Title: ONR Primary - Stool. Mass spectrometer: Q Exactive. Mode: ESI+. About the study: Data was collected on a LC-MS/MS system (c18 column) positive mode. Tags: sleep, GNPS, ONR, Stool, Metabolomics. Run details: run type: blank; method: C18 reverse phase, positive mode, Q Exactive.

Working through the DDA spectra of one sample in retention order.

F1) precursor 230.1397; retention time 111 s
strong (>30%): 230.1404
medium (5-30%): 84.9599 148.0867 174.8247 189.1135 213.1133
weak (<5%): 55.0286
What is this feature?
Ion formula C12H16N5+; adduct and structure open. Estimated probability 0.95.
Peak formulas, by exact mass: 230.1404 = C12H16N5+ (precursor); 213.1133 = C12H13N4+ (loss of NH3); 189.1135 = C10H13N4+ (loss of C2H3N); 148.0867 = C8H10N3+ (loss of C4H6N2); 55.0286 = C2H3N2+ (loss of C10H13N3)

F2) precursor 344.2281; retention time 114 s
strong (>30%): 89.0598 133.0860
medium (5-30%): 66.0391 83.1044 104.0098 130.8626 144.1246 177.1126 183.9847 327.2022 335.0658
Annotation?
C14H30O8, seen as [M+NH4]+; assigned to heptaethylene glycol, OCCOCCOCCOCCOCCOCCOCCO. Class: Organooxygen compounds. Estimated probability 0.93.
Peak formulas, by exact mass: 327.2022 = C14H31O8+ (loss of NH3); 177.1126 = C8H17O4+ from *CCOCCOCCOCCO; 133.0860 = C6H13O3+ from *CCOCCOCCO; 89.0598 = C4H9O2+ from *CCOCCO
Chance of each structure for C14H30O8 [M+NH4]+: heptaethylene glycol, OCCOCCOCCOCCOCCOCCOCCO 0.93; none of these 0.07

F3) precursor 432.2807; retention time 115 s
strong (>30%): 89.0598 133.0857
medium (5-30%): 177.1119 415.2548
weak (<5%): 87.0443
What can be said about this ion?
Nonaethylene glycol, OCCOCCOCCOCCOCCOCCOCCOCCOCCO or a close isomer (C18H38O10, [M+NH4]+). Estimated probability 0.94.
Peak formulas, by exact mass: 415.2548 = C18H39O10+ (loss of NH3); 177.1119 = C8H17O4+; 133.0857 = C6H13O3+; 89.0598 = C4H9O2+
Chance of each structure for C18H38O10 [M+NH4]+: Nonaethylene glycol, OCCOCCOCCOCCOCCOCCOCCOCCOCCO 0.49; none of these 0.51

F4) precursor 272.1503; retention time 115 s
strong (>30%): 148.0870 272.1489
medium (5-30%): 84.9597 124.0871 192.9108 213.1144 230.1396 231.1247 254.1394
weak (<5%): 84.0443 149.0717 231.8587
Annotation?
Ion formula C14H18N5O+; adduct and structure open. This ion alone may not settle the call. Estimated probability 0.94.
Peak formulas, by exact mass: 272.1489 = C14H18N5O+ (precursor); 254.1394 = C14H16N5+ (loss of H2O); 231.1247 = C12H15N4O+ (loss of C2H3N); 230.1396 = C12H16N5+ (loss of C2H2O); 149.0717 = C8H9N2O+ (loss of C6H9N3); 148.0870 = C8H10N3+ (loss of C6H8N2O); 124.0871 = C6H10N3+ (loss of C8H8N2O); 84.0443 = C4H6NO+ (loss of C10H12N4)

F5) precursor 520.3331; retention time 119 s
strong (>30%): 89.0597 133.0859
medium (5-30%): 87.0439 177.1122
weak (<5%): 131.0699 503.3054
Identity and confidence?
C22H46O12, seen as [M+NH4]+. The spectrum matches undecaethylene glycol, OCCOCCOCCOCCOCCOCCOCCOCCOCCOCCOCCO (MSI level 2).
Peak formulas, by exact mass: 503.3054 = C22H47O12+ (loss of NH3); 177.1122 = C8H17O4+ from *CCOCCOCCOCCO; 133.0859 = C6H13O3+ from *CCOCCOCCO; 131.0699 = C6H11O3+; 89.0597 = C4H9O2+ from *CCOCCO; 87.0439 = C4H7O2+

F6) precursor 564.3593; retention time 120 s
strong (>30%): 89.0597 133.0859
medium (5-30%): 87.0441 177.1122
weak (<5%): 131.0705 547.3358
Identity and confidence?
C24H50O13, seen as [M+NH4]+. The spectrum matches dodecaethylene glycol, OCCOCCOCCOCCOCCOCCOCCOCCOCCOCCOCCOCCO (MSI level 2).
Peak formulas, by exact mass: 177.1122 = C8H17O4+ from *CCOCCOCCOCCO; 133.0859 = C6H13O3+ from *CCOCCOCCO; 131.0705 = C6H11O3+; 89.0597 = C4H9O2+ from *CCOCCO; 87.0441 = C4H7O2+

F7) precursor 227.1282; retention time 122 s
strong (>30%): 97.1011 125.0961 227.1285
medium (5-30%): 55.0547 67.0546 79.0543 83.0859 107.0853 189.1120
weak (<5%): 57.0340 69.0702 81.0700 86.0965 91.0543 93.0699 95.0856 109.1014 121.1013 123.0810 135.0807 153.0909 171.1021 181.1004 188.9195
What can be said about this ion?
Ion formula C12H19O4+; adduct and structure open. Estimated probability 1.00.
Peak formulas, by exact mass: 227.1285 = C12H19O4+ (precursor); 189.1120 = C9H17O4+ (loss of C3H2); 171.1021 = C9H15O3+ (loss of C3H4O); 153.0909 = C9H13O2+ (loss of C3H6O2); 135.0807 = C9H11O+ (loss of C3H8O3); 125.0961 = C8H13O+ (loss of C4H6O3); 123.0810 = C8H11O+ (loss of C4H8O3); 121.1013 = C9H13+ (loss of C3H6O4); 109.1014 = C8H13+ (loss of C4H6O4); 107.0853 = C8H11+ (loss of C4H8O4); 97.1011 = C7H13+ (loss of C5H6O4); 95.0856 = C7H11+ (loss of C5H8O4); 93.0699 = C7H9+ (loss of C5H10O4); 91.0543 = C7H7+ (loss of C5H12O4); 83.0859 = C6H11+ (loss of C6H8O4); 81.0700 = C6H9+ (loss of C6H10O4); 79.0543 = C6H7+ (loss of C6H12O4); 69.0702 = C5H9+ (loss of C7H10O4); 67.0546 = C5H7+ (loss of C7H12O4); 57.0340 = C3H5O+ (loss of C9H14O3); 55.0547 = C4H7+ (loss of C8H12O4)

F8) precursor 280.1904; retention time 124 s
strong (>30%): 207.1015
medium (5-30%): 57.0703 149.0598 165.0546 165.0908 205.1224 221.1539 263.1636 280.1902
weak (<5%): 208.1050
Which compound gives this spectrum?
Ion formula C16H26NO3+; adduct and structure open. Estimated probability 1.00.
Peak formulas, by exact mass: 280.1902 = C16H26NO3+ (precursor); 263.1636 = C16H23O3+ (loss of NH3); 221.1539 = C14H21O2+ (loss of C2H5NO); 207.1015 = C12H15O3+ (loss of C4H11N); 205.1224 = C13H17O2+ (loss of C3H9NO); 165.0908 = C10H13O2+ (loss of C6H13NO); 165.0546 = C9H9O3+ (loss of C7H17N); 149.0598 = C9H9O2+ (loss of C7H17NO); 57.0703 = C4H9+

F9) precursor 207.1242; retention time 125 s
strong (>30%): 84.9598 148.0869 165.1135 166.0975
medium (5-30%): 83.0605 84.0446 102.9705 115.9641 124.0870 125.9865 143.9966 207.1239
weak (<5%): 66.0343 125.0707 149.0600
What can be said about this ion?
Ion formula C10H15N4O+; adduct and structure open. Estimated probability 0.96.
Peak formulas, by exact mass: 207.1239 = C10H15N4O+ (precursor); 166.0975 = C8H12N3O+ (loss of C2H3N); 165.1135 = C8H13N4+ (loss of C2H2O); 148.0869 = C8H10N3+ (loss of C2H5NO); 125.0707 = C6H9N2O+ (loss of C4H6N2); 124.0870 = C6H10N3+ (loss of C4H5NO); 84.0446 = C4H6NO+ (loss of C6H9N3); 83.0605 = C4H7N2+ (loss of C6H8N2O)

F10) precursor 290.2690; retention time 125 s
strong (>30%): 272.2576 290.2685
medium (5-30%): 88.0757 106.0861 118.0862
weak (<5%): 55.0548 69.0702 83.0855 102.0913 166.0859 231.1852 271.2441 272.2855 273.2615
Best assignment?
Ion C16H36NO3+, likely [M+H]+ of C16H35NO3; structure open. Estimated probability 0.97.
Peak formulas, by exact mass: 290.2685 = C16H36NO3+ (precursor); 272.2576 = C16H34NO2+ (loss of H2O); 118.0862 = C5H12NO2+ (loss of C11H24O); 106.0861 = C4H12NO2+ (loss of C12H24O); 88.0757 = C4H10NO+; 83.0855 = C6H11+; 69.0702 = C5H9+; 55.0548 = C4H7+
Chance of each structure for C16H35NO3 [M+H]+: 1-[bis(2-hydroxyethyl)amino]dodecan-2-ol, CCCCCCCCCCC(O)CN(CCO)CCO 0.14; none of these 0.86

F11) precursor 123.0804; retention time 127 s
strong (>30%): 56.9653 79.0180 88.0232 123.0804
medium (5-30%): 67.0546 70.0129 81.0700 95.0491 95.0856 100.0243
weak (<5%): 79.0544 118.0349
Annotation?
Ion C8H11O+, likely [M+H]+ of C8H10O; structure open. Estimated probability 0.99.
Peak formulas, by exact mass: 123.0804 = C8H11O+ (precursor); 95.0856 = C7H11+ (loss of CO); 95.0491 = C6H7O+ (loss of C2H4); 81.0700 = C6H9+ (loss of C2H2O); 79.0180 = C5H3O+ (loss of C3H8); 67.0546 = C5H7+ (loss of C3H4O)

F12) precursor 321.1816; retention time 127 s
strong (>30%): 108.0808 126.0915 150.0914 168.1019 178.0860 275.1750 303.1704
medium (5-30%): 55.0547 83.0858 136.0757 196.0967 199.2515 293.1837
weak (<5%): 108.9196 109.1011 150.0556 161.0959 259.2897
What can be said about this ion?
Ion C17H25N2O4+, likely [M+H]+ of C17H24N2O4; structure open. Estimated probability 0.91.
Peak formulas, by exact mass: 303.1704 = C17H23N2O3+ (loss of H2O); 275.1750 = C16H23N2O2+ (loss of CH2O2); 196.0967 = C10H14NO3+ (loss of C7H11NO); 178.0860 = C10H12NO2+ (loss of C7H13NO2); 168.1019 = C9H14NO2+ (loss of C8H11NO2); 161.0959 = C11H13O+ (loss of C6H12N2O3); 150.0914 = C9H12NO+ (loss of C8H13NO3); 136.0757 = C8H10NO+ (loss of C9H15NO3); 126.0915 = C7H12NO+ (loss of C10H13NO3); 108.0808 = C7H10N+; 83.0858 = C6H11+; 55.0547 = C4H7+

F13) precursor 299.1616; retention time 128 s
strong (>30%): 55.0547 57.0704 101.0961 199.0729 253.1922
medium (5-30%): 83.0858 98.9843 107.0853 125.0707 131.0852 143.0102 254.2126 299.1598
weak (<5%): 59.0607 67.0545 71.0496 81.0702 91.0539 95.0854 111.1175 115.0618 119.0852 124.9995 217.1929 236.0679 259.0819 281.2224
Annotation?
Bis(2-butoxyethyl) hydrogen phosphate, CCCCOCCOP(=O)(O)OCCOCCCC or a close isomer (C12H27O6P, [M+H]+). Class: Organic phosphoric acids and derivatives. Estimated probability 0.93.
Peak formulas, by exact mass: 299.1598 = C12H28O6P+ (precursor); 199.0729 = C6H16O5P+ (loss of C6H12O); 143.0102 = C2H8O5P+ (loss of C10H20O); 131.0852 = C10H11+ (loss of C2H17O6P); 119.0852 = C9H11+ (loss of C3H17O6P); 107.0853 = C8H11+ (loss of C4H17O6P); 101.0961 = C6H13O+ (loss of C6H15O5P); 98.9843 = H4O4P+; 95.0854 = C7H11+; 83.0858 = C6H11+; 71.0496 = C4H7O+; 57.0704 = C4H9+; 55.0547 = C4H7+
Chance of each structure for C12H27O6P [M+H]+: Bis(2-butoxyethyl) hydrogen phosphate, CCCCOCCOP(=O)(O)OCCOCCCC 0.48; none of these 0.52

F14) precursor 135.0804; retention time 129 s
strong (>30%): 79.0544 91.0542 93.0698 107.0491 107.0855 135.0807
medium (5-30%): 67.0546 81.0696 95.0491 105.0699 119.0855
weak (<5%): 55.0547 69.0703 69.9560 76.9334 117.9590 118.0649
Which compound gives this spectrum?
Ion formula C9H11O+; adduct and structure open. Estimated probability 1.00.
Peak formulas, by exact mass: 135.0807 = C9H11O+ (precursor); 107.0855 = C8H11+ (loss of CO); 107.0491 = C7H7O+ (loss of C2H4); 105.0699 = C8H9+ (loss of CH2O); 95.0491 = C6H7O+ (loss of C3H4); 93.0698 = C7H9+ (loss of C2H2O); 91.0542 = C7H7+ (loss of C2H4O); 81.0696 = C6H9+ (loss of C3H2O); 79.0544 = C6H7+ (loss of C3H4O); 67.0546 = C5H7+ (loss of C4H4O)

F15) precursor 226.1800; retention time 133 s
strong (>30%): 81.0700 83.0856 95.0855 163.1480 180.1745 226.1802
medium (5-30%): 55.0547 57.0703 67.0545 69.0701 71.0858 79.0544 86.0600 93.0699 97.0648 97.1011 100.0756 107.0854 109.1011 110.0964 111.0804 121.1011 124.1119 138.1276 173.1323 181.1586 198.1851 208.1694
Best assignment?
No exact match. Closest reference: FA 13:1;O2 ([M+H-H2O]+ 227.1642), shifted by -0.9840 (+HN -O). Ion formula C13H24NO2+. Suggests O replaced by NH (such as acid to amide). The formula is firmer than the structure.
Peak formulas, by exact mass: 226.1802 = C13H24NO2+ (precursor); 181.1586 = C12H21O+ (loss of CH3NO); 180.1745 = C12H22N+ (loss of CH2O2); 163.1480 = C12H19+ (loss of CH5NO2); 138.1276 = C9H16N+ (loss of C4H8O2); 124.1119 = C8H14N+ (loss of C5H10O2); 121.1011 = C9H13+ (loss of C4H11NO2); 111.0804 = C7H11O+ (loss of C6H13NO); 110.0964 = C7H12N+ (loss of C6H12O2); 109.1011 = C8H13+ (loss of C5H11NO2); 107.0854 = C8H11+ (loss of C5H13NO2); 100.0756 = C5H10NO+ (loss of C8H14O); 97.1011 = C7H13+ (loss of C6H11NO2); 97.0648 = C6H9O+ (loss of C7H15NO); 95.0855 = C7H11+ (loss of C6H13NO2); 93.0699 = C7H9+ (loss of C6H15NO2); 83.0856 = C6H11+ (loss of C7H13NO2); 81.0700 = C6H9+ (loss of C7H15NO2); 79.0544 = C6H7+ (loss of C7H17NO2); 71.0858 = C5H11+ (loss of C8H13NO2); 69.0701 = C5H9+ (loss of C8H15NO2); 67.0545 = C5H7+ (loss of C8H17NO2); 57.0703 = C4H9+ (loss of C9H15NO2); 55.0547 = C4H7+ (loss of C9H17NO2)

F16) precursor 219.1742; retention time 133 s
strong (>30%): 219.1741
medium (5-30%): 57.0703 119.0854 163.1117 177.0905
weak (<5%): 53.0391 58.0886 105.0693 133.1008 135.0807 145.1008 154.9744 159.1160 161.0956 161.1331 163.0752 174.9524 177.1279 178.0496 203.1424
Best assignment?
Ion formula C15H23O+; adduct and structure open. Estimated probability 1.00.
Peak formulas, by exact mass: 219.1741 = C15H23O+ (precursor); 203.1424 = C14H19O+ (loss of CH4); 177.1279 = C12H17O+ (loss of C3H6); 163.1117 = C11H15O+ (loss of C4H8); 161.1331 = C12H17+ (loss of C3H6O); 161.0956 = C11H13O+ (loss of C4H10); 159.1160 = C12H15+ (loss of C3H8O); 145.1008 = C11H13+ (loss of C4H10O); 135.0807 = C9H11O+ (loss of C6H12); 133.1008 = C10H13+ (loss of C5H10O); 119.0854 = C9H11+ (loss of C6H12O); 105.0693 = C8H9+ (loss of C7H14O); 57.0703 = C4H9+ (loss of C11H14O); 53.0391 = C4H5+ (loss of C11H18O)
Chance of each structure for C15H22O [M+H]+: C=C1C=C(C(C)(C)C)C(=O)C(C(C)(C)C)=C1 0.16; 3,5-Di-tert-butylbenzaldehyde, CC(C)(C)c1cc(C=O)cc(C(C)(C)C)c1 0.05; none of these 0.79

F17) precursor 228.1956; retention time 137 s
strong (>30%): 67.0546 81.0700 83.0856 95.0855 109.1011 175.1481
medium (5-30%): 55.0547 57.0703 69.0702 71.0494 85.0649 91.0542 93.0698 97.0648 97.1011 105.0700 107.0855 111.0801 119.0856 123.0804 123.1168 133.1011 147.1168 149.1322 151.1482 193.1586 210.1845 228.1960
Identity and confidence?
Ion formula C13H26NO2+; adduct and structure open. Estimated probability 1.00.
Peak formulas, by exact mass: 228.1960 = C13H26NO2+ (precursor); 210.1845 = C13H24NO+ (loss of H2O); 193.1586 = C13H21O+ (loss of H2O + NH3); 175.1481 = C13H19+ (loss of 2 H2O + NH3); 151.1482 = C11H19+ (loss of C2H7NO2); 149.1322 = C11H17+ (loss of C2H9NO2); 147.1168 = C11H15+ (loss of C2H11NO2); 133.1011 = C10H13+ (loss of C3H13NO2); 123.1168 = C9H15+ (loss of C4H11NO2); 123.0804 = C8H11O+ (loss of C5H15NO); 119.0856 = C9H11+ (loss of C4H15NO2); 111.0801 = C7H11O+ (loss of C6H15NO); 109.1011 = C8H13+ (loss of C5H13NO2); 107.0855 = C8H11+ (loss of C5H15NO2); 105.0700 = C8H9+ (loss of C5H17NO2); 97.1011 = C7H13+ (loss of C6H13NO2); 97.0648 = C6H9O+ (loss of C7H17NO); 95.0855 = C7H11+ (loss of C6H15NO2); 93.0698 = C7H9+ (loss of C6H17NO2); 91.0542 = C7H7+ (loss of C6H19NO2); 85.0649 = C5H9O+ (loss of C8H17NO); 83.0856 = C6H11+ (loss of C7H15NO2); 81.0700 = C6H9+ (loss of C7H17NO2); 71.0494 = C4H7O+ (loss of C9H19NO); 69.0702 = C5H9+ (loss of C8H17NO2); 67.0546 = C5H7+ (loss of C8H19NO2); 57.0703 = C4H9+ (loss of C9H17NO2); 55.0547 = C4H7+ (loss of C9H19NO2)

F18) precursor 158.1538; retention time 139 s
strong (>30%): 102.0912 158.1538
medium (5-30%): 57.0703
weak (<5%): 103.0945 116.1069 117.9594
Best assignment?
Ion C9H20NO+, likely [M+H]+ of C9H19NO; structure open. Estimated probability 0.98.
Peak formulas, by exact mass: 158.1538 = C9H20NO+ (precursor); 102.0912 = C5H12NO+ (loss of C4H8); 57.0703 = C4H9+ (loss of C5H11NO)

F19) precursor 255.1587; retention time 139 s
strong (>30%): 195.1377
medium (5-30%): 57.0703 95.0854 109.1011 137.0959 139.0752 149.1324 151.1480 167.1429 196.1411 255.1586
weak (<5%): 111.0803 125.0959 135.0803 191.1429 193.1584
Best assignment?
Ion formula C14H23O4+; adduct and structure open. Estimated probability 0.99.
Peak formulas, by exact mass: 255.1586 = C14H23O4+ (precursor); 195.1377 = C12H19O2+ (loss of C2H4O2); 193.1584 = C13H21O+ (loss of CH2O3); 191.1429 = C13H19O+ (loss of CH2O2 + H2O); 167.1429 = C11H19O+ (loss of C3H4O3); 151.1480 = C11H19+ (loss of C3H4O4); 149.1324 = C11H17+ (loss of C3H6O4); 139.0752 = C8H11O2+ (loss of C6H12O2); 137.0959 = C9H13O+ (loss of C5H10O3); 135.0803 = C9H11O+ (loss of C5H12O3); 125.0959 = C8H13O+ (loss of C6H10O3); 109.1011 = C8H13+ (loss of C6H10O4); 95.0854 = C7H11+ (loss of C7H12O4); 57.0703 = C4H9+ (loss of C10H14O4)

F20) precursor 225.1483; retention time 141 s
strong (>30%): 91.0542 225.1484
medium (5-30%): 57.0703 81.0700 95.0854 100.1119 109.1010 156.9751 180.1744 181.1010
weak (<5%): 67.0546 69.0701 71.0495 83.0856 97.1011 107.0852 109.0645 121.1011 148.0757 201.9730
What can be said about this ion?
Ion formula C13H21O3+; adduct and structure open. Estimated probability 1.00.
Peak formulas, by exact mass: 225.1484 = C13H21O3+ (precursor); 109.1010 = C8H13+ (loss of C5H8O3); 95.0854 = C7H11+ (loss of C6H10O3); 91.0542 = C7H7+ (loss of C6H14O3); 83.0856 = C6H11+ (loss of C7H10O3); 81.0700 = C6H9+ (loss of C7H12O3); 57.0703 = C4H9+ (loss of C9H12O3)
Chance of each structure for C13H20O3 [M+H]+: Methyl jasmonate, CCC=CCC1C(=O)CCC1CC(=O)OC 0.17; none of these 0.83

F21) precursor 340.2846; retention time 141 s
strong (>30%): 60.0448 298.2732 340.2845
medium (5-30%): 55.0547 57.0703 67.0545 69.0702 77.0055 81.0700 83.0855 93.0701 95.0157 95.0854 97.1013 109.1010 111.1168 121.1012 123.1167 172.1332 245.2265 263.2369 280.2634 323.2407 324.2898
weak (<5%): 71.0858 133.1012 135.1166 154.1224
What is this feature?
Ion C20H38NO3+, likely [M+H]+ of C20H37NO3; structure open. Estimated probability 0.78.
Peak formulas, by exact mass: 340.2845 = C20H38NO3+ (precursor); 298.2732 = C18H36NO2+ (loss of C2H2O); 280.2634 = C18H34NO+ (loss of C2H4O2); 263.2369 = C18H31O+ (loss of C2H7NO2); 245.2265 = C18H29+ (loss of C2H9NO3); 172.1332 = C9H18NO2+ (loss of C11H20O); 154.1224 = C9H16NO+ (loss of C11H22O2); 135.1166 = C10H15+; 133.1012 = C10H13+; 123.1167 = C9H15+; 121.1012 = C9H13+; 111.1168 = C8H15+; 109.1010 = C8H13+; 97.1013 = C7H13+; 95.0854 = C7H11+; 93.0701 = C7H9+; 83.0855 = C6H11+; 81.0700 = C6H9+; 71.0858 = C5H11+; 69.0702 = C5H9+; 67.0545 = C5H7+; 60.0448 = C2H6NO+; 57.0703 = C4H9+; 55.0547 = C4H7+

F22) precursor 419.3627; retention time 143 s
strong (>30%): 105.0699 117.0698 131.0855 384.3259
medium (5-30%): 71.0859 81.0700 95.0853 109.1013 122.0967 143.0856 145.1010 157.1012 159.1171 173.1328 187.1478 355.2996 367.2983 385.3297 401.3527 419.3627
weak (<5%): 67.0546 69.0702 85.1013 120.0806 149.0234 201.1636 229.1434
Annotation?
Ion C26H47N2O2+, likely [M+H]+ of C26H46N2O2; structure open. Estimated probability 0.85.
Peak formulas, by exact mass: 419.3627 = C26H47N2O2+ (precursor); 401.3527 = C26H45N2O+ (loss of H2O); 384.3259 = C26H42NO+ (loss of H2O + NH3); 355.2996 = C25H39O+ (loss of CH8N2O); 201.1636 = C15H21+; 187.1478 = C14H19+; 173.1328 = C13H17+; 159.1171 = C12H15+; 157.1012 = C12H13+; 145.1010 = C11H13+; 143.0856 = C11H11+; 131.0855 = C10H11+; 122.0967 = C8H12N+; 120.0806 = C8H10N+; 117.0698 = C9H9+; 109.1013 = C8H13+; 105.0699 = C8H9+; 95.0853 = C7H11+; 85.1013 = C6H13+; 81.0700 = C6H9+; 71.0859 = C5H11+; 69.0702 = C5H9+; 67.0546 = C5H7+
